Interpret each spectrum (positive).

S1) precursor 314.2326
+++ [40-100%] at m/z 85.0285 [C4H5O2+].
++ [10-40%] at m/z 314.2322 [C17H32NO4+ (precursor)]; 74.0967 [C4H12N+]; 60.0812 [C3H10N+]; 99.0442 [C5H7O2+]; 97.0649 [C6H9O+].
+ [0-10%] at m/z 121.1013 [C9H13+]; 95.0856 [C7H11+]; 109.1013 [C8H13+]; 281.1754; 299.1848; 123.0807 [C8H11O+]; 81.0702 [C6H9+]; 113.0599 [C6H9O2+]; 279.2311; 235.1696 [C15H23O2+]; 135.0808 [C9H11O+]; 107.0857 [C8H11+]; 99.0805 [C6H11O+]; 123.1171 [C9H15+]; 86.0319; 255.1588 [C14H23O4+]; 137.0964 [C9H13O+]; 263.1642; 135.1170 [C10H15+]; 144.1025 [C7H14NO2+]; 133.1018 [C10H13+]; 245.1542; 69.0702 [C5H9+]; 120.9895.
-> CAR 10:1, C17H31NO4, [M+H]+; acylcarnitine by its class-specific fragments. It comes off at 228 s.

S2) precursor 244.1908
+++ [40-100%] at m/z 226.1802 [C13H24NO2+].
++ [10-40%] at m/z 180.1749 [C12H22N+]; 227.1837; 163.1481 [C12H19+]; 208.1698 [C13H22NO+]; 81.0700 [C6H9+].
+ [0-10%] at m/z 95.0856 [C7H11+]; 107.0856 [C8H11+]; 121.1014 [C9H13+]; 83.0856 [C6H11+]; 97.1013 [C7H13+]; 198.1858 [C12H24NO+]; 181.1590 [C12H21O+]; 181.1783; 69.0702 [C5H9+]; 93.0700 [C7H9+]; 179.1432 [C12H19O+].
-> Ion C13H26NO3+, likely [M+H]+ of C13H25NO3; structure open. Class: Fatty Acyls. It comes off at 229 s.
Chance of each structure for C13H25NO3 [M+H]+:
  13-amino-13-oxotridecanoic acid, NC(=O)CCCCCCCCCCCC(=O)O (in silico), p=0.21
  none of these, p=0.79

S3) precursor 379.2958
+++ [40-100%] at m/z 379.2957 [C22H39N2O3+ (precursor)]; 72.0811 [C4H10N+]; 97.0649 [C6H9O+]; 99.0441 [C5H7O2+].
++ [10-40%] at m/z 74.0968 [C4H12N+]; 70.0655 [C4H8N+]; 111.0806 [C7H11O+]; 95.0856 [C7H11+]; 113.0599 [C6H9O2+]; 123.0806 [C8H11O+]; 101.0598 [C5H9O2+]; 57.0339 [C3H5O+]; 109.1015 [C8H13+]; 81.0701 [C6H9+]; 67.0546 [C5H7+]; 59.0496 [C3H7O+]; 361.2847 [C22H37N2O2+]; 55.0547 [C4H7+]; 344.2581 [C22H34NO2+]; 362.2693 [C22H36NO3+]; 83.0492 [C5H7O+]; 87.0918 [C4H11N2+]; 137.0965 [C9H13O+].
+ [0-10%] at m/z 107.0856 [C8H11+]; 93.0701 [C7H9+]; 121.1012 [C9H13+]; 263.0813; 320.2523; 79.0544 [C6H7+]; 73.0651 [C4H9O+]; 119.0860 [C9H11+]; 307.2837; 53.0390 [C4H5+]; 85.0648 [C5H9O+]; 69.0701 [C5H9+]; 88.0953.
-> Best ion formula, uncertain: C22H39N2O3+. It comes off at 231 s.

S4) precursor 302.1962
+++ [40-100%] at m/z 99.0442 [C5H7O2+]; 97.0649 [C6H9O+]; 127.0757 [C7H11O2+]; 113.0599 [C6H9O2+]; 101.0599 [C5H9O2+].
++ [10-40%] at m/z 167.1069 [C10H15O2+]; 107.0856 [C8H11+]; 123.0807 [C8H11O+]; 125.0965 [C8H13O+]; 95.0857 [C7H11+]; 99.0805 [C6H11O+]; 157.0861 [C8H13O3+]; 109.0650 [C7H9O+]; 81.0702 [C6H9+]; 149.0965 [C10H13O+]; 123.1172 [C9H15+]; 115.0757 [C6H11O2+]; 59.0497 [C3H7O+]; 121.1014 [C9H13+].
+ [0-10%] at m/z 69.0703 [C5H9+]; 151.1120 [C10H15O+]; 111.0806 [C7H11O+]; 57.0340 [C3H5O+]; 93.0700 [C7H9+]; 109.1014 [C8H13+]; 285.1696 [C15H25O5+]; 55.0547 [C4H7+]; 168.1102; 85.0650 [C5H9O+]; 73.0652 [C4H9O+]; 100.0476; 91.8899; 302.1960 [C15H28NO5+ (precursor)]; 169.1225 [C10H17O2+]; 153.0912 [C9H13O2+]; 67.0546 [C5H7+].
-> Composition C15H28NO5+; not identified further. It comes off at 234 s.

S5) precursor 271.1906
+++ [40-100%] at m/z 149.1327 [C11H17+]; 109.1014 [C8H13+]; 99.0442 [C5H7O2+]; 97.0649 [C6H9O+]; 115.0756 [C6H11O2+].
++ [10-40%] at m/z 95.0856 [C7H11+]; 90.9768; 69.0702 [C5H9+]; 111.0805 [C7H11O+]; 113.0598 [C6H9O2+]; 189.1646 [C14H21+]; 123.0807 [C8H11O+]; 217.1587 [C15H21O+]; 101.0598 [C5H9O2+]; 253.1800 [C15H25O3+]; 107.0858 [C8H11+]; 83.0857 [C6H11+]; 157.0861 [C8H13O3+]; 133.1016 [C10H13+]; 93.0699 [C7H9+]; 179.1071; 137.0965 [C9H13O+]; 85.0286 [C4H5O2+]; 119.0857 [C9H11+]; 150.1357; 235.1697 [C15H23O2+]; 67.0547 [C5H7+].
+ [0-10%] at m/z 121.1014 [C9H13+]; 123.1172 [C9H15+]; 225.1850 [C14H25O2+]; 139.0759 [C8H11O2+]; 135.1172 [C10H15+]; 159.1171 [C12H15+]; 125.1326 [C9H17+]; 55.0548 [C4H7+]; 177.1277 [C12H17O+].
-> Composition C15H27O4+; not identified further. It comes off at 236 s.

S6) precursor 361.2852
+++ [40-100%] at m/z 361.2850 [C22H37N2O2+ (precursor)]; 72.0810 [C4H10N+]; 344.2585 [C22H34NO2+].
++ [10-40%] at m/z 81.0700 [C6H9+]; 67.0546 [C5H7+]; 147.0806 [C10H11O+]; 90.9766; 245.1900 [C17H25O+]; 345.2618; 175.0755 [C11H11O2+]; 273.1849 [C18H25O2+]; 290.2116 [C18H28NO2+]; 255.1742; 163.0755 [C10H11O2+]; 109.1014 [C8H13+]; 151.0755 [C9H11O2+]; 123.0805 [C8H11O+]; 95.0855 [C7H11+]; 69.0701 [C5H9+]; 123.1171 [C9H15+].
+ [0-10%] at m/z 97.0648 [C6H9O+]; 113.0600 [C6H9O2+]; 175.1121 [C12H15O+]; 161.0960 [C11H13O+]; 227.1795 [C17H23+]; 158.9640; 157.1013 [C12H13+]; 129.0701 [C10H9+]; 99.0441 [C5H7O2+]; 121.1013 [C9H13+]; 206.1177 [C12H16NO2+]; 171.1167 [C13H15+]; 185.0964 [C13H13O+]; 119.0857 [C9H11+]; 203.1070 [C13H15O2+]; 99.0804 [C6H11O+].
-> Composition C22H37N2O2+; not identified further. It comes off at 237 s.

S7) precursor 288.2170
+++ [40-100%] at m/z 149.1327 [C11H17+]; 90.9767; 109.1013 [C8H13+]; 253.1800 [C15H25O3+]; 115.0755 [C6H11O2+].
++ [10-40%] at m/z 271.1904 [C15H27O4+]; 217.1587 [C15H21O+]; 189.1643 [C14H21+]; 235.1693 [C15H23O2+]; 220.9346; 97.0649 [C6H9O+]; 95.0855 [C7H11+]; 225.1849 [C14H25O2+]; 125.1326 [C9H17+]; 119.0857 [C9H11+]; 111.0807 [C7H11O+]; 179.1065; 207.1743 [C14H23O+]; 69.0702 [C5H9+]; 107.0856 [C8H11+]; 101.0599 [C5H9O2+]; 165.1640 [C12H21+]; 175.1484 [C13H19+]; 113.0599 [C6H9O2+]; 121.1015 [C9H13+]; 150.1360; 133.1015 [C10H13+]; 177.1276 [C12H17O+]; 193.1593 [C13H21O+]; 83.0857 [C6H11+]; 135.0808 [C9H11O+]; 159.1169 [C12H15+]; 99.0441 [C5H7O2+].
+ [0-10%] at m/z 143.0707 [C7H11O3+]; 125.0963 [C8H13O+]; 226.1801 [C13H24NO2+].
-> Ion C15H30NO4+, likely [M+NH4]+ of C15H26O4; structure open. It comes off at 237 s.

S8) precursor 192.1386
+++ [40-100%] at m/z 119.0494 [C8H7O+]; 192.1387 [C12H18NO+ (precursor)]; 128.0195.
+ [0-10%] at m/z 120.0527; 135.1171 [C10H15+]; 110.0088; 129.0203; 100.0757 [C5H10NO+]; 135.0443; 100.0244.
-> Composition C12H18NO+; not identified further. Class: Benzene and substituted derivatives. It comes off at 239 s.

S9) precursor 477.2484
+++ [40-100%] at m/z 255.2108 [C19H27+]; 301.2162 [C20H29O2+].
++ [10-40%] at m/z 256.2141; 302.2196; 109.1013 [C8H13+]; 133.1015 [C10H13+]; 173.1327 [C13H17+]; 283.2056 [C20H27O+]; 147.1171 [C11H15+]; 199.1487 [C15H19+]; 193.1228 [C12H17O2+]; 85.0285 [C4H5O2+].
+ [0-10%] at m/z 159.1169 [C12H15+]; 301.1070 [C17H17O5+]; 161.1325 [C12H17+]; 113.0234 [C5H5O3+]; 185.1328 [C14H17+]; 143.0857 [C11H11+]; 121.1014 [C9H13+]; 135.1171 [C10H15+]; 95.0856 [C7H11+].
-> Composition C26H37O8+; not identified further. It comes off at 240 s.

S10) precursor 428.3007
+++ [40-100%] at m/z 85.0285 [C4H5O2+]; 428.3008 [C23H42NO6+ (precursor)].
++ [10-40%] at m/z 60.0813 [C3H10N+]; 249.1850 [C16H25O2+]; 121.1013 [C9H13+]; 81.0700 [C6H9+]; 137.0964 [C9H13O+].
+ [0-10%] at m/z 107.0857 [C8H11+]; 144.1020 [C7H14NO2+]; 333.2055 [C20H29O4+]; 133.1015 [C10H13+]; 119.0859 [C9H11+]; 74.0967 [C4H12N+]; 135.1169 [C10H15+]; 123.0806 [C8H11O+]; 93.0701 [C7H9+]; 231.1741 [C16H23O+]; 67.0546 [C5H7+]; 147.1171 [C11H15+]; 95.0855 [C7H11+]; 97.0648 [C6H9O+]; 213.1641 [C16H21+]; 83.0858 [C6H11+]; 151.1118 [C10H15O+]; 165.0913 [C10H13O2+]; 139.1126 [C9H15O+]; 203.9725; 109.1011 [C8H13+]; 123.1171 [C9H15+]; 91.0542 [C7H7+]; 129.8727; 80.9481; 165.1271 [C11H17O+].
-> acylcarnitine; CAR 16:2;O2; C23H41NO6; [M+H]+. It comes off at 241 s.

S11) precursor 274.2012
+++ [40-100%] at m/z 121.1013 [C9H13+]; 99.0805 [C6H11O+].
++ [10-40%] at m/z 95.0854 [C7H11+]; 125.0963 [C8H13O+]; 101.0599 [C5H9O2+]; 85.0650 [C5H9O+]; 139.1121 [C9H15O+]; 97.0649 [C6H9O+]; 81.0701 [C6H9+]; 83.0856 [C6H11+]; 143.1068 [C8H15O2+]; 123.1170 [C9H15+]; 69.0338 [C4H5O+]; 97.1013 [C7H13+]; 123.0807 [C8H11O+]; 90.9765.
+ [0-10%] at m/z 257.1745 [C14H25O4+]; 147.1168 [C11H15+]; 93.0699 [C7H9+]; 175.1487 [C13H19+]; 193.1589 [C13H21O+]; 80.9480; 69.0702 [C5H9+]; 221.1535 [C14H21O2+]; 91.8902; 135.1170 [C10H15+]; 99.0441 [C5H7O2+]; 187.1482; 205.8818; 122.1046; 160.9972; 126.0996; 127.1120 [C8H15O+]; 144.1100; 130.0501; 238.9744.
-> Composition C14H28NO4+; not identified further. It comes off at 242 s.

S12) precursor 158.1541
+++ [40-100%] at m/z 158.1540 [C9H20NO+ (precursor)].
++ [10-40%] at m/z 102.0914 [C5H12NO+]; 72.0810 [C4H10N+]; 125.0028; 106.9920; 90.9766.
+ [0-10%] at m/z 98.0965 [C6H12N+]; 57.0704 [C4H9+]; 97.0076; 128.9510; 114.0916 [C6H12NO+]; 113.9640; 55.9348; 70.0654 [C4H8N+]; 141.1391; 115.1233; 78.9972; 135.9458; 112.1122 [C7H14N+]; 116.1071 [C6H14NO+]; 103.0947; 113.1074.
-> Composition C9H20NO+; not identified further. It comes off at 244 s.

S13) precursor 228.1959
+++ [40-100%] at m/z 95.0856 [C7H11+]; 109.1014 [C8H13+]; 175.1485 [C13H19+]; 81.0701 [C6H9+].
++ [10-40%] at m/z 83.0857 [C6H11+]; 105.0701 [C8H9+]; 193.1594 [C13H21O+]; 67.0546 [C5H7+]; 97.1013 [C7H13+]; 69.0702 [C5H9+]; 119.0858 [C9H11+]; 133.1015 [C10H13+]; 55.0547 [C4H7+]; 147.1170 [C11H15+]; 93.0699 [C7H9+]; 151.1485 [C11H19+]; 151.0755; 176.1517.
+ [0-10%] at m/z 111.0806 [C7H11O+]; 135.1172 [C10H15+]; 212.0658; 123.1170 [C9H15+]; 123.0805 [C8H11O+]; 100.1121 [C6H14N+]; 85.0649 [C5H9O+]; 149.1328 [C11H17+]; 107.0857 [C8H11+]; 137.0965; 97.0649 [C6H9O+]; 228.1957 [C13H26NO2+ (precursor)]; 151.1119 [C10H15O+]; 110.1048; 96.0890; 211.1696 [C13H23O2+]; 71.0495 [C4H7O+]; 90.9766.
-> Composition C13H26NO2+; not identified further. Class: Fatty Acyls. It comes off at 247 s.

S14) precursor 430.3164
+++ [40-100%] at m/z 85.0285 [C4H5O2+]; 430.3164 [C23H44NO6+ (precursor)].
++ [10-40%] at m/z 60.0812 [C3H10N+]; 287.2216 [C16H31O4+]; 90.9767.
+ [0-10%] at m/z 91.8890; 95.0856 [C7H11+]; 158.9641; 226.9516; 109.1013 [C8H13+]; 223.2057 [C15H27O+]; 86.0320; 121.1014 [C9H13+]; 97.1013 [C7H13+]; 83.0858 [C6H11+]; 81.0701 [C6H9+]; 288.2250; 97.0648 [C6H9O+]; 74.0968 [C4H12N+]; 67.0546 [C5H7+].
-> CAR 16:1;O2, C23H43NO6, [M+H]+; acylcarnitine by its class-specific fragments. It comes off at 251 s.

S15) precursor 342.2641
+++ [40-100%] at m/z 85.0285 [C4H5O2+]; 342.2639 [C19H36NO4+ (precursor)]; 240.2323 [C15H30NO+].
++ [10-40%] at m/z 123.0806 [C8H11O+]; 97.0649 [C6H9O+].
+ [0-10%] at m/z 60.0813 [C3H10N+]; 121.1015 [C9H13+]; 283.1907 [C16H27O4+]; 95.0855 [C7H11+]; 109.1014 [C8H13+]; 113.0599 [C6H9O2+]; 107.0857 [C8H11+]; 181.1590 [C12H21O+]; 99.0442 [C5H7O2+]; 137.0963 [C9H13O+]; 57.0340 [C3H5O+]; 83.0856 [C6H11+]; 301.0760; 109.0650 [C7H9O+]; 85.0651 [C5H9O+]; 169.0865 [C9H13O3+]; 151.0756 [C9H11O2+]; 291.1945; 163.1480 [C12H19+]; 89.0598.
-> [M+H]+ of CAR 12:1, C19H35NO4 (rule-based lipid annotation). It comes off at 253 s.

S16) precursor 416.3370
+++ [40-100%] at m/z 85.0285 [C4H5O2+]; 416.3375 [C23H46NO5+ (precursor)].
++ [10-40%] at m/z 111.0441 [C6H7O2+]; 123.0808 [C8H11O+]; 129.0551 [C6H9O3+]; 99.0443 [C5H7O2+]; 101.0600 [C5H9O2+]; 97.0650 [C6H9O+]; 60.0813 [C3H10N+]; 201.1129 [C10H17O4+]; 147.0658 [C6H11O4+]; 137.0964 [C9H13O+]; 109.1015 [C8H13+].
+ [0-10%] at m/z 123.1170 [C9H15+]; 57.0704 [C4H9+]; 113.0600 [C6H9O2+]; 115.0758 [C6H11O2+]; 95.0857 [C7H11+]; 85.1014 [C6H13+]; 99.0804 [C6H11O+]; 111.0808 [C7H11O+]; 144.1026 [C7H14NO2+]; 133.1016 [C10H13+]; 83.0858 [C6H11+]; 122.0269; 135.1174 [C10H15+]; 125.8301; 285.8563; 114.0698; 151.0851.
-> Fragments are those of a acylcarnitine. Mass fits CAR 16:0;O, C23H45NO5, as [M+H]+. It comes off at 255 s.

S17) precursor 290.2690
+++ [40-100%] at m/z 290.2690 [C16H36NO3+ (precursor)].
++ [10-40%] at m/z 242.2480 [C15H32NO+].
+ [0-10%] at m/z 74.0603 [C3H8NO+]; 88.0759 [C4H10NO+]; 243.2514; 56.0500 [C3H6N+]; 122.0813 [C4H12NO3+]; 57.0704 [C4H9+]; 58.0656 [C3H8N+]; 118.0863 [C5H12NO2+]; 121.1014 [C9H13+]; 91.8883; 272.2583 [C16H34NO2+]; 85.0648 [C5H9O+]; 81.0700 [C6H9+]; 69.0701 [C5H9+]; 91.8908; 86.0599 [C4H8NO+]; 137.0966 [C9H13O+]; 187.7843; 103.9352; 83.0857 [C6H11+]; 131.9464; 71.0858 [C5H11+]; 90.9765.
-> Composition C16H36NO3+; not identified further. Class: Organonitrogen compounds. It comes off at 256 s.

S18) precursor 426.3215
+++ [40-100%] at m/z 355.2632 [C24H35O2+].
++ [10-40%] at m/z 373.2738 [C24H37O3+]; 356.2665.
+ [0-10%] at m/z 374.2773; 213.1640 [C16H21+]; 337.2524 [C24H33O+]; 245.1537; 159.1168 [C12H15+]; 319.2424; 209.1327 [C16H17+]; 145.1015 [C11H13+]; 199.1487 [C15H19+].
-> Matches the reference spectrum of cholic acid. Formula C24H40O5, ion [M+NH4]+, structure CC(CCC(=O)O)C1CCC2C3C(O)CC4CC(O)CCC4(C)C3CC(O)C12C. Belongs to Steroids and steroid derivatives. It comes off at 257 s.

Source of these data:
Organism: Mus musculus
Mass spectrometer: Q Exactive
Material: feces
Treatment: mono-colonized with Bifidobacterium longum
Study: Mono-Colonized GF Reporter Mice
MassIVE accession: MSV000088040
